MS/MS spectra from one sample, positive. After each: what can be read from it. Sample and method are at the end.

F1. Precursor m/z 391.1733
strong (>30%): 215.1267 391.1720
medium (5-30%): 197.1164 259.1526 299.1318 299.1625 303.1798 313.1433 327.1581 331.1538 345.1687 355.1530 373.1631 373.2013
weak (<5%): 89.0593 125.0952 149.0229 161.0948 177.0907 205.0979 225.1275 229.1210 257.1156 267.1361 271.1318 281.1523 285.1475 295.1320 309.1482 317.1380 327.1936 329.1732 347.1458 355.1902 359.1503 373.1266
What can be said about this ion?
The ion is C21H27O7+. Estimated probability 0.99. tR 5.6 min.
Fragment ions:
  m/z 89.0593 C4H9O2+
  m/z 125.0952 C8H13O+
  m/z 149.0229 C8H5O3+
  m/z 161.0948 C11H13O+
  m/z 177.0907 C11H13O2+
  m/z 197.1164 C11H17O3+
  m/z 215.1267 C11H19O4+
  m/z 229.1210 C15H17O2+
  m/z 257.1156 C16H17O3+
  m/z 259.1526 C13H23O5+
  m/z 267.1361 C18H19O2+
  m/z 271.1318 C17H19O3+
  m/z 281.1523 C19H21O2+
  m/z 285.1475 C18H21O3+
  m/z 295.1320 C19H19O3+ loss of C2H8O4
  m/z 299.1625 C19H23O3+ loss of C2H4O4
  m/z 327.1581 C20H23O4+ loss of CH2O2 + H2O
  m/z 329.1732 C20H25O4+ loss of CH2O3
  m/z 345.1687 C20H25O5+ loss of CH2O2
  m/z 347.1458 C19H23O6+ loss of C2H4O
  m/z 355.1530 C21H23O5+ loss of 2 H2O
  m/z 373.1631 C21H25O6+ loss of H2O
  m/z 391.1720 precursor

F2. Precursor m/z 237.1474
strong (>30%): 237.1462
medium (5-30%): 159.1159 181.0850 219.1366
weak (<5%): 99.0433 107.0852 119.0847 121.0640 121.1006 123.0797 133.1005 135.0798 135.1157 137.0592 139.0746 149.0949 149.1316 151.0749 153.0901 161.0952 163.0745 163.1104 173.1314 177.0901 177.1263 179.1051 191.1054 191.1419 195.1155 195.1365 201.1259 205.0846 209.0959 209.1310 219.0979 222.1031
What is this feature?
Ion C14H21O3+, likely [M+H]+ of C14H20O3; structure open. Estimated probability 0.94. tR 5.9 min.
Fragment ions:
  m/z 99.0433 C5H7O2+
  m/z 107.0852 C8H11+
  m/z 119.0847 C9H11+
  m/z 121.0640 C8H9O+
  m/z 121.1006 C9H13+
  m/z 123.0797 C8H11O+
  m/z 133.1005 C10H13+
  m/z 135.0798 C9H11O+
  m/z 135.1157 C10H15+
  m/z 137.0592 C8H9O2+
  m/z 139.0746 C8H11O2+ loss of C6H10O
  m/z 149.0949 C10H13O+ loss of C4H8O2
  m/z 149.1316 C11H17+ loss of C3H4O3
  m/z 151.0749 C9H11O2+ loss of C5H10O
  m/z 153.0901 C9H13O2+ loss of C5H8O
  m/z 159.1159 C12H15+ loss of C2H6O3
  m/z 161.0952 C11H13O+ loss of C3H8O2
  m/z 163.0745 C10H11O2+ loss of C4H10O
  m/z 163.1104 C11H15O+ loss of C3H6O2
  m/z 173.1314 C13H17+ loss of CH2O2 + H2O
  m/z 177.0901 C11H13O2+ loss of C3H8O
  m/z 177.1263 C12H17O+ loss of C2H4O2
  m/z 179.1051 C11H15O2+ loss of C3H6O
  m/z 181.0850 C10H13O3+ loss of C4H8
  m/z 191.1054 C12H15O2+ loss of C2H6O
  m/z 191.1419 C13H19O+ loss of CH2O2
  m/z 195.1365 C12H19O2+ loss of C2H2O
  m/z 201.1259 C14H17O+ loss of 2 H2O
  m/z 219.1366 C14H19O2+ loss of H2O
  m/z 237.1462 precursor

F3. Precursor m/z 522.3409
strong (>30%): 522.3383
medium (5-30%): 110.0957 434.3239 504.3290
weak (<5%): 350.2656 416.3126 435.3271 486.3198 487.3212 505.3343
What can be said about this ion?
Best ion formula, uncertain: C29H48NO7+. Estimated probability 0.70. tR 5.9 min.
Fragment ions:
  m/z 110.0957 C7H12N+
  m/z 416.3126 C26H42NO3+
  m/z 434.3239 C26H44NO4+ loss of C3H4O3
  m/z 486.3198 C29H44NO5+ loss of 2 H2O
  m/z 504.3290 C29H46NO6+ loss of H2O
  m/z 522.3383 precursor

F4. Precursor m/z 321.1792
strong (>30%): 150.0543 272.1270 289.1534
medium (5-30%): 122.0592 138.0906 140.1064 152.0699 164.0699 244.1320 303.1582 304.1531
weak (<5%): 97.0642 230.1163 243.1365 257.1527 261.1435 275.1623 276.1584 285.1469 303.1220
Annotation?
The ion is C17H25N2O4+. Estimated probability 0.99. tR 6.0 min.
Fragment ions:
  m/z 122.0592 C7H8NO+
  m/z 138.0906 C8H12NO+
  m/z 140.1064 C8H14NO+
  m/z 150.0543 C8H8NO2+
  m/z 152.0699 C8H10NO2+
  m/z 164.0699 C9H10NO2+
  m/z 244.1320 C15H18NO2+ loss of C2H7NO2
  m/z 272.1270 C16H18NO3+ loss of CH7NO
  m/z 289.1534 C16H21N2O3+ loss of CH4O
  m/z 304.1531 C17H22NO4+ loss of NH3

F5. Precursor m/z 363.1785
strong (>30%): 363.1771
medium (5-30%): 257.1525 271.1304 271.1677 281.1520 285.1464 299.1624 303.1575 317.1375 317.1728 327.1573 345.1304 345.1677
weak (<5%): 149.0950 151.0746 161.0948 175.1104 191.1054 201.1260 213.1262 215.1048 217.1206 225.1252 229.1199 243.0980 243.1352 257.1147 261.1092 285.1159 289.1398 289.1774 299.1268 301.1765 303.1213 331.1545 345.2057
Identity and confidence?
Ion C20H27O6+, likely [M+H]+ of C20H26O6; structure open. Estimated probability 0.95. tR 6.0 min.
Fragment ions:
  m/z 149.0950 C10H13O+
  m/z 151.0746 C9H11O2+
  m/z 161.0948 C11H13O+
  m/z 175.1104 C12H15O+
  m/z 191.1054 C12H15O2+
  m/z 201.1260 C14H17O+
  m/z 213.1262 C15H17O+
  m/z 215.1048 C14H15O2+
  m/z 217.1206 C14H17O2+
  m/z 225.1252 C16H17O+
  m/z 257.1147 C16H17O3+
  m/z 257.1525 C17H21O2+
  m/z 271.1304 C17H19O3+ loss of C3H8O3
  m/z 271.1677 C18H23O2+ loss of C2H4O4
  m/z 281.1520 C19H21O2+ loss of CH6O4
  m/z 285.1464 C18H21O3+ loss of C2H6O3
  m/z 289.1774 C18H25O3+ loss of C2H2O3
  m/z 299.1268 C18H19O4+ loss of C2H8O2
  m/z 299.1624 C19H23O3+ loss of CH2O2 + H2O
  m/z 303.1213 C17H19O5+ loss of C3H8O
  m/z 303.1575 C18H23O4+ loss of C2H4O2
  m/z 317.1375 C18H21O5+ loss of C2H6O
  m/z 317.1728 C19H25O4+ loss of CH2O2
  m/z 327.1573 C20H23O4+ loss of 2 H2O
  m/z 345.1677 C20H25O5+ loss of H2O
  m/z 363.1771 precursor

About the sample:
Source given for the study: environmental samples
Mass spectrometer: LTQ Orbitrap Elite
Study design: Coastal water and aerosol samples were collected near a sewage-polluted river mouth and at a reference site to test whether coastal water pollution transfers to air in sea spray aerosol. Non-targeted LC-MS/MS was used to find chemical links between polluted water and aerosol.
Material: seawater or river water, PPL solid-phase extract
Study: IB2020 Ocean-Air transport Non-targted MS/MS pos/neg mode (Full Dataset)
